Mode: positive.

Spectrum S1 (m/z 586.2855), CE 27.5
s, > 40 %	153.0181 [C7H5O4+], 167.1429 [C11H19O+]
m, 10–40 %	133.1012 [C10H13+], 315.0705 [C13H15O9+], 95.0859 [C7H11+], 105.0701 [C8H9+], 143.1066 [C8H15O2+], 219.1740 [C15H23O+], 149.1323 [C11H17+], 93.0703 [C7H9+], 71.0498 [C4H7O+], 81.0705 [C6H9+], 107.0858 [C8H11+], 125.0963 [C8H13O+]
ID: C28H44NO12+; most likely C28H40O12 as [M+NH4]+. No structure assigned.

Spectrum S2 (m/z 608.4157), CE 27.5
s, > 40 %	91.0547 [C7H7+], 79.0549 [C6H7+], 67.0550 [C5H7+], 93.0703 [C7H9+], 105.0702 [C8H9+], 548.2359, 81.0705 [C6H9+], 119.0857 [C9H11+], 147.1166 [C11H15+], 95.0861 [C7H11+], 133.1012 [C10H13+], 293.2107 [C18H29O3+]
m, 10–40 %	107.0858 [C8H11+], 69.0706 [C5H9+]
ID: C34H58NO8+; most likely C34H54O8 as [M+NH4]+. No structure assigned.

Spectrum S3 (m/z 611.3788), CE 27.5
s, > 40 %	413.3048 [C27H41O3+], 395.2938, 109.1014 [C8H13+]
m, 10–40 %	287.0549 [C15H11O6+], 95.0861 [C7H11+], 431.3149 [C27H43O4+], 69.0708 [C5H9+], 119.0862 [C9H11+], 105.0706 [C8H9+], 81.0708 [C6H9+], 233.1539 [C15H21O2+], 93.0707 [C7H9+], 131.0862 [C10H11+], 107.0863 [C8H11+]
ID: Ion formula C33H55O10+; adduct and structure open. Class: Steroids and steroid derivatives.

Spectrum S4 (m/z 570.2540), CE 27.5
s, > 40 %	249.1119 [C14H17O4+]
w, ≤ 10 %	159.0805 [C11H11O+], 187.0752 [C12H11O2+], 131.0855 [C10H11+], 204.0780, 129.0701 [C10H9+], 267.1224, 251.1272, 231.1021, 219.1019, 189.0907, 233.1169, 157.0646, 161.0962
ID: C27H40NO12+; most likely C27H36O12 as [M+NH4]+. No structure assigned. Class: Lignan glycosides.
Chance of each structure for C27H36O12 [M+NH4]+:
  Lyoniside, COc1cc(C2c3c(cc(OC)c(O)c3OC)CC(CO)C2COC2OCC(O)C(O)C2O)cc(OC)c1O (0.23)
  COc1cc(C2c3c(cc(OC)c(O)c3OC)CC(COC3OCC(O)C(O)C3O)C2CO)cc(OC)c1O (in silico) (0.06)
  none of these (0.71)

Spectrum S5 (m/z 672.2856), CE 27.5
s, > 40 %	177.0908 [C11H13O2+], 331.1535 [C19H23O5+], 163.0752 [C10H11O2+]
m, 10–40 %	137.0596 [C8H9O2+], 151.0752 [C9H11O2+], 221.1168 [C13H17O3+], 131.0491 [C9H7O+], 287.1273 [C17H19O4+], 343.1533 [C20H23O5+], 313.1428 [C19H21O4+], 189.0908 [C12H13O2+]
w, ≤ 10 %	227.1066 [C15H15O2+], 85.0289 [C4H5O2+], 255.1013 [C16H15O3+]
ID: C31H46NO15+; most likely C31H42O15 as [M+NH4]+. No structure assigned. Class: 2-arylbenzofuran flavonoids.
Chance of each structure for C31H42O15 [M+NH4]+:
  COc1cc(C2Oc3c(OC)cc(CCCO)cc3C2COC2OC(COC3OCC(O)(CO)C3O)C(O)C(O)C2O)ccc1O (0.08)
  COc1cc(C2Oc3c(OC)cc(CCCO)cc3C2COC2OC(COC3OCC(O)C(O)C3O)C(O)C(O)C2O)ccc1O (in silico) (0.05)
  none of these (0.87)

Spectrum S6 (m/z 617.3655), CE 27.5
s, > 40 %	617.3647 [C33H54NaO9+ (precursor)]
w, ≤ 10 %	333.2035 [C18H30NaO4+], 147.0441 [C9H7O2+], 389.2300 [C21H34NaO5+], 81.0705 [C6H9+], 91.0548 [C7H7+], 105.0702 [C8H9+], 93.0704 [C7H9+], 67.0550 [C5H7+], 79.0549 [C6H7+], 119.0860 [C9H11+], 107.0860 [C8H11+], 121.1012 [C9H13+], 145.1013 [C11H13+]
ID: C33H54NaO9+; most likely C33H54O9 as [M+Na]+. No structure assigned.

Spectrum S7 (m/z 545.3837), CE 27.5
s, > 40 %	545.3840 [C33H53O6+ (precursor)], 67.0550 [C5H7+], 81.0704 [C6H9+], 79.0548 [C6H7+], 93.0703 [C7H9+], 91.0547 [C7H7+], 211.1327 [C12H19O3+], 81.0340 [C5H5O+], 193.1223 [C12H17O2+], 105.0702 [C8H9+], 95.0860 [C7H11+]
m, 10–40 %	121.1012 [C9H13+], 95.0495 [C6H7O+], 119.0857 [C9H11+]
ID: Ion formula C33H53O6+; adduct and structure open.

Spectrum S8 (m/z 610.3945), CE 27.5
s, > 40 %	283.1538 [C15H23O5+], 93.0704 [C7H9+], 79.0548 [C6H7+], 81.0705 [C6H9+], 67.0550 [C5H7+], 227.1275 [C12H19O4+], 107.0859 [C8H11+], 135.1168 [C10H15+], 105.0702 [C8H9+], 163.1117 [C11H15O+], 95.0860 [C7H11+], 91.0539 [C7H7+], 477.2846 [C27H41O7+], 275.2007 [C18H27O2+]
ID: C33H56NO9+; most likely C33H52O9 as [M+NH4]+. No structure assigned.

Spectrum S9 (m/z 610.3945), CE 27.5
s, > 40 %	93.0704 [C7H9+], 79.0549 [C6H7+], 293.2107 [C18H29O3+], 81.0705 [C6H9+], 67.0551 [C5H7+], 105.0702 [C8H9+], 91.0549 [C7H7+], 283.1537 [C15H23O5+], 55.0551 [C4H7+], 95.0860 [C7H11+], 107.0858 [C8H11+], 119.0855 [C9H11+], 133.1011 [C10H13+]
m, 10–40 %	145.1011 [C11H13+]
ID: C33H56NO9+; most likely C33H52O9 as [M+NH4]+. No structure assigned.

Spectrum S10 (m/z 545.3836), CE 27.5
s, > 40 %	545.3840 [C33H53O6+ (precursor)], 67.0550 [C5H7+], 527.3721 [C33H51O5+ (loss of H2O)], 81.0705 [C6H9+], 93.0704 [C7H9+], 79.0549 [C6H7+], 91.0547 [C7H7+], 105.0701 [C8H9+], 119.0857 [C9H11+], 95.0860 [C7H11+], 107.0859 [C8H11+]
m, 10–40 %	55.0550 [C4H7+], 131.0855 [C10H11+], 267.1585 [C15H23O4+]
ID: Ion formula C33H53O6+; adduct and structure open.

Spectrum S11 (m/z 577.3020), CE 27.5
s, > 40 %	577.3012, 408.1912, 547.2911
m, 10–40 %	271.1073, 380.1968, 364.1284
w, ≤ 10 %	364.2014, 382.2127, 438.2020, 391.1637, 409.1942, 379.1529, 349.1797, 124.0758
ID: No annotation.

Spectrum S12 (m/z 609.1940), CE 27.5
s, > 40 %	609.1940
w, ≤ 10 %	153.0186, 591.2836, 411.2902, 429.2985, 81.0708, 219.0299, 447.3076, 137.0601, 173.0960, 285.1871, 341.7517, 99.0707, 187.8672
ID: No confident match or formula.

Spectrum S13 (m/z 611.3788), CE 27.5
s, > 40 %	109.1014 [C8H13+], 413.3045 [C27H41O3+], 287.2003 [C19H27O2+], 127.1119 [C8H15O+]
m, 10–40 %	269.1897 [C19H25O+], 67.0550 [C5H7+], 69.0706 [C5H9+], 81.0705 [C6H9+]
w, ≤ 10 %	95.0860 [C7H11+], 251.1797 [C19H23+], 201.1272 [C14H17O+], 119.0860 [C9H11+], 431.3151 [C27H43O4+], 395.2948
ID: Ion formula C33H55O10+; adduct and structure open. Class: Steroids and steroid derivatives.

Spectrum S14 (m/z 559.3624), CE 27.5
s, > 40 %	541.3519 [C33H49O6+ (loss of H2O)], 81.0705 [C6H9+], 91.0547 [C7H7+], 79.0548 [C6H7+], 105.0702 [C8H9+], 67.0550 [C5H7+], 559.3621 [C33H51O7+ (precursor)], 55.0551 [C4H7+], 93.0704 [C7H9+], 119.0857 [C9H11+], 131.0856 [C10H11+], 275.2005 [C18H27O2+], 145.1012 [C11H13+], 133.1013 [C10H13+]
ID: Tentative composition C33H51O7+.

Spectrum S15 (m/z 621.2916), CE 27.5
s, > 40 %	603.2806 [C33H39N4O7+ (loss of H2O)], 261.0869 [C13H13N2O4+]
m, 10–40 %	400.1863 [C21H26N3O5+], 470.1918 [C24H28N3O7+], 122.0965 [C8H12N+], 575.2864 [C32H39N4O6+ (loss of CH2O2)], 204.1018 [C12H14NO2+], 217.0971 [C12H13N2O2+], 285.0872 [C15H13N2O4+], 124.0759 [C7H10NO+], 464.1806 [C25H26N3O6+], 390.1807 [C23H24N3O3+], 392.1969 [C23H26N3O3+], 331.0927 [C16H15N2O6+]
ID: C33H41N4O8+; most likely C33H40N4O8 as [M+H]+. No structure assigned. Class: Tetrapyrroles and derivatives.

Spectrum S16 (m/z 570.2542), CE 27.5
s, > 40 %	147.1167 [C11H15+], 229.1432 [C12H21O4+], 81.0705 [C6H9+], 165.1274 [C11H17O+]
m, 10–40 %	105.0701 [C8H9+], 355.1746 [C18H27O7+], 337.1638 [C18H25O6+], 119.0857 [C9H11+], 81.0341 [C5H5O+], 123.1170 [C9H15+], 127.0390 [C6H7O3+], 121.1013 [C9H13+], 91.0547 [C7H7+], 67.0550 [C5H7+]
ID: C27H40NO12+; most likely C27H36O12 as [M+NH4]+. No structure assigned.

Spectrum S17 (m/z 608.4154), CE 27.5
s, > 40 %	253.1433 [C14H21O4+], 81.0705 [C6H9+], 79.0549 [C6H7+], 93.0704 [C7H9+], 67.0550 [C5H7+], 91.0547 [C7H7+], 105.0702 [C8H9+], 133.1011 [C10H13+], 107.0858 [C8H11+]
m, 10–40 %	283.1533 [C15H23O5+], 109.1014 [C8H13+], 55.0551 [C4H7+], 119.0856 [C9H11+], 475.3046 [C28H43O6+]
ID: C34H58NO8+; most likely C34H54O8 as [M+NH4]+. No structure assigned.

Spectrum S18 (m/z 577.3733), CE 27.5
s, > 40 %	95.0496 [C6H7O+], 577.3732 [C33H53O8+ (precursor)], 67.0550 [C5H7+], 81.0341 [C5H5O+], 81.0705 [C6H9+], 91.0547 [C7H7+], 79.0549 [C6H7+], 275.2004 [C18H27O2+], 93.0704 [C7H9+], 223.1327 [C13H19O3+], 211.1327 [C12H19O3+], 105.0702 [C8H9+], 193.1222 [C12H17O2+], 55.0550 [C4H7+]
ID: Ion formula C33H53O8+; adduct and structure open.

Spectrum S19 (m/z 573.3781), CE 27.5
s, > 40 %	81.0705 [C6H9+], 79.0548 [C6H7+], 67.0550 [C5H7+], 93.0703 [C7H9+], 91.0547 [C7H7+], 105.0702 [C8H9+], 275.2003 [C18H27O2+], 95.0860 [C7H11+], 119.0857 [C9H11+], 147.1166 [C11H15+], 55.0550 [C4H7+]
m, 10–40 %	281.1743 [C16H25O4+], 95.0496 [C6H7O+], 107.0858 [C8H11+]
ID: Ion formula C34H53O7+; adduct and structure open.

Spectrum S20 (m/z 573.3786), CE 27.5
s, > 40 %	275.2005 [C18H27O2+], 97.0652 [C6H9O+], 105.0702 [C8H9+], 91.0547 [C7H7+], 67.0550 [C5H7+], 81.0705 [C6H9+], 555.3666 [C34H51O6+ (loss of H2O)], 79.0548 [C6H7+], 93.0704 [C7H9+], 55.0187 [C3H3O+], 281.1742 [C16H25O4+]
m, 10–40 %	119.0857 [C9H11+], 95.0860 [C7H11+], 69.0706 [C5H9+]
ID: Ion formula C34H53O7+; adduct and structure open.

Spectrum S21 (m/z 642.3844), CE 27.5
s, > 40 %	445.2946 [C27H41O5+]
m, 10–40 %	91.0547 [C7H7+], 105.0702 [C8H9+], 463.3049 [C27H43O6+], 81.0705 [C6H9+], 67.0550 [C5H7+], 131.0856 [C10H11+], 93.0704 [C7H9+], 79.0549 [C6H7+], 119.0857 [C9H11+], 95.0860 [C7H11+], 145.1010 [C11H13+]
w, ≤ 10 %	117.0701 [C9H9+], 55.0551 [C4H7+]
ID: C33H56NO11+; most likely C33H52O11 as [M+NH4]+. No structure assigned.

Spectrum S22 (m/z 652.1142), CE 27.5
s, > 40 %	277.0340 [C13H9O7+], 153.0181 [C7H5O4+]
m, 10–40 %	259.0235 [C13H7O6+], 231.0286 [C12H7O5+], 303.0131
w, ≤ 10 %	187.0387, 215.0336, 143.0338, 127.0388, 321.0233, 241.0131, 278.0370, 81.0342, 213.0186
ID: C27H26NO18+; most likely C27H22O18 as [M+NH4]+. No structure assigned. Class: Tannins.

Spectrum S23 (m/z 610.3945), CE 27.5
s, > 40 %	253.1434 [C14H21O4+], 81.0705 [C6H9+], 67.0550 [C5H7+], 91.0545 [C7H7+], 133.1013 [C10H13+], 105.0703 [C8H9+], 211.1325 [C12H19O3+], 291.1953 [C18H27O3+], 81.0341 [C5H5O+], 79.0549 [C6H7+], 93.0704 [C7H9+]
m, 10–40 %	193.1224 [C12H17O2+], 285.1696 [C15H25O5+], 95.0496 [C6H7O+]
ID: C33H56NO9+; most likely C33H52O9 as [M+NH4]+. No structure assigned.

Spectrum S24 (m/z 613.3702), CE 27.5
s, > 40 %	613.3708 [C34H54NaO8+ (precursor)]
w, ≤ 10 %	333.2035 [C18H30NaO4+], 81.0705 [C6H9+], 79.0548 [C6H7+], 93.0703 [C7H9+], 389.2289 [C21H34NaO5+], 67.0550 [C5H7+], 91.0545 [C7H7+], 105.0703 [C8H9+], 107.0857 [C8H11+], 303.1559 [C16H24NaO4+], 69.0706 [C5H9+], 119.0856 [C9H11+], 95.0494 [C6H7O+]
ID: C34H54NaO8+; most likely C34H54O8 as [M+Na]+. No structure assigned.

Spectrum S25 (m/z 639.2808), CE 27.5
s, > 40 %	639.2798 [C36H39N4O7+ (precursor)], 611.2853 [C35H39N4O6+ (loss of CO)]
m, 10–40 %	551.2635, 579.2594 [C34H35N4O5+ (loss of C2H4O2)], 204.0646 [C9H8N4O2+•], 444.1925 [C26H26N3O4+], 607.2554 [C35H35N4O6+ (loss of CH4O)]
w, ≤ 10 %	120.0808 [C8H10N+], 612.2866, 172.0396 [C10H6NO2+], 356.1397 [C22H18N3O2+], 370.1557 [C23H20N3O2+], 249.1023 [C16H13N2O+], 328.1435
ID: C36H39N4O7+; most likely C36H38N4O7 as [M+H]+. No structure assigned. Class: Tetrapyrroles and derivatives.

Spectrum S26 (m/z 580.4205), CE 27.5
s, > 40 %	335.2577 [C21H35O3+], 545.3833 [C33H53O6+ (loss of H2O + NH3)], 81.0705 [C6H9+], 93.0703 [C7H9+], 67.0550 [C5H7+], 211.1331 [C12H19O3+], 79.0549 [C6H7+]
m, 10–40 %	285.1696 [C15H25O5+], 81.0340 [C5H5O+], 95.0859 [C7H11+], 91.0548 [C7H7+], 55.0550 [C4H7+], 193.1225 [C12H17O2+], 83.0862 [C6H11+]
ID: C33H58NO7+; most likely C33H54O7 as [M+NH4]+. No structure assigned.

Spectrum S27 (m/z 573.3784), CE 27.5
s, > 40 %	275.2005 [C18H27O2+], 97.0653 [C6H9O+], 91.0548 [C7H7+], 79.0549 [C6H7+], 105.0702 [C8H9+], 81.0705 [C6H9+], 67.0550 [C5H7+], 93.0704 [C7H9+], 55.0187 [C3H3O+], 555.3676 [C34H51O6+ (loss of H2O)]
m, 10–40 %	69.0706 [C5H9+], 281.1744 [C16H25O4+], 95.0860 [C7H11+], 119.0857 [C9H11+]
ID: Ion formula C34H53O7+; adduct and structure open.

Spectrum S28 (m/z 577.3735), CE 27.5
s, > 40 %	91.0547 [C7H7+], 81.0705 [C6H9+], 67.0550 [C5H7+], 275.2004 [C18H27O2+], 105.0702 [C8H9+], 79.0548 [C6H7+], 93.0703 [C7H9+], 97.0652 [C6H9O+], 81.0341 [C5H5O+], 119.0857 [C9H11+], 95.0860 [C7H11+], 285.1693 [C15H25O5+], 69.0706 [C5H9+], 55.0187 [C3H3O+]
ID: Ion formula C33H53O8+; adduct and structure open.

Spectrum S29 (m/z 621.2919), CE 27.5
s, > 40 %	261.0868 [C13H13N2O4+], 603.2803 [C33H39N4O7+ (loss of H2O)], 400.1863 [C21H26N3O5+]
m, 10–40 %	217.0971 [C12H13N2O2+], 470.1919 [C24H28N3O7+], 204.1018 [C12H14NO2+], 575.2856 [C32H39N4O6+ (loss of CH2O2)], 285.0873 [C15H13N2O4+], 235.1077 [C12H15N2O3+], 124.0758 [C7H10NO+], 122.0966 [C8H12N+], 81.0341 [C5H5O+], 313.0815 [C16H13N2O5+], 464.1823 [C25H26N3O6+]
ID: C33H41N4O8+; most likely C33H40N4O8 as [M+H]+. No structure assigned. Class: Tetrapyrroles and derivatives.

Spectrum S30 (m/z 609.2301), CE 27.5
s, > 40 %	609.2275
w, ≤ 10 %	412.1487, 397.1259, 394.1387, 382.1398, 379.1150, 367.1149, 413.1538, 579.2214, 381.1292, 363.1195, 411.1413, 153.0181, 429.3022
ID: Not annotated.

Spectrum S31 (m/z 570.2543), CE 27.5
s, > 40 %	249.1119 [C14H17O4+]
m, 10–40 %	159.0805 [C11H11O+]
w, ≤ 10 %	187.0752 [C12H11O2+], 131.0856 [C10H11+], 137.0599 [C8H9O2+], 204.0780, 129.0701, 157.0647, 161.0964, 141.0702, 128.0621, 145.0645, 189.0909, 91.0544
ID: C27H40NO12+; most likely C27H36O12 as [M+NH4]+. No structure assigned. Class: Lignan glycosides.
Chance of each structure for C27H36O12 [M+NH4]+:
  Lyoniside, COc1cc(C2c3c(cc(OC)c(O)c3OC)CC(CO)C2COC2OCC(O)C(O)C2O)cc(OC)c1O (0.23)
  COc1cc(C2c3c(cc(OC)c(O)c3OC)CC(COC3OCC(O)C(O)C3O)C2CO)cc(OC)c1O (in silico) (0.06)
  none of these (0.71)

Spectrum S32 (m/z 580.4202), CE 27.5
s, > 40 %	335.2580 [C21H35O3+], 81.0706 [C6H9+], 81.0341 [C5H5O+], 211.1324 [C12H19O3+], 93.0704 [C7H9+], 67.0549 [C5H7+], 545.3857 [C33H53O6+ (loss of H2O + NH3)], 91.0547 [C7H7+], 79.0548 [C6H7+], 285.1693 [C15H25O5+], 193.1222 [C12H17O2+], 95.0859 [C7H11+], 119.0855 [C9H11+], 105.0702 [C8H9+]
ID: C33H58NO7+; most likely C33H54O7 as [M+NH4]+. No structure assigned.

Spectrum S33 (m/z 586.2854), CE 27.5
s, > 40 %	153.0181 [C7H5O4+]
m, 10–40 %	167.1429 [C11H19O+], 133.1010 [C10H13+], 315.0704 [C13H15O9+], 105.0702 [C8H9+], 219.1744 [C15H23O+], 143.1066 [C8H15O2+], 107.0859 [C8H11+], 93.0704 [C7H9+], 95.0860 [C7H11+], 125.0962 [C8H13O+], 171.0282 [C7H7O5+], 71.0498 [C4H7O+], 81.0705 [C6H9+]
ID: C28H44NO12+; most likely C28H40O12 as [M+NH4]+. No structure assigned.

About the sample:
Study organism: Stachyurus yunnanensis
Instrument: Q Exactive
Study: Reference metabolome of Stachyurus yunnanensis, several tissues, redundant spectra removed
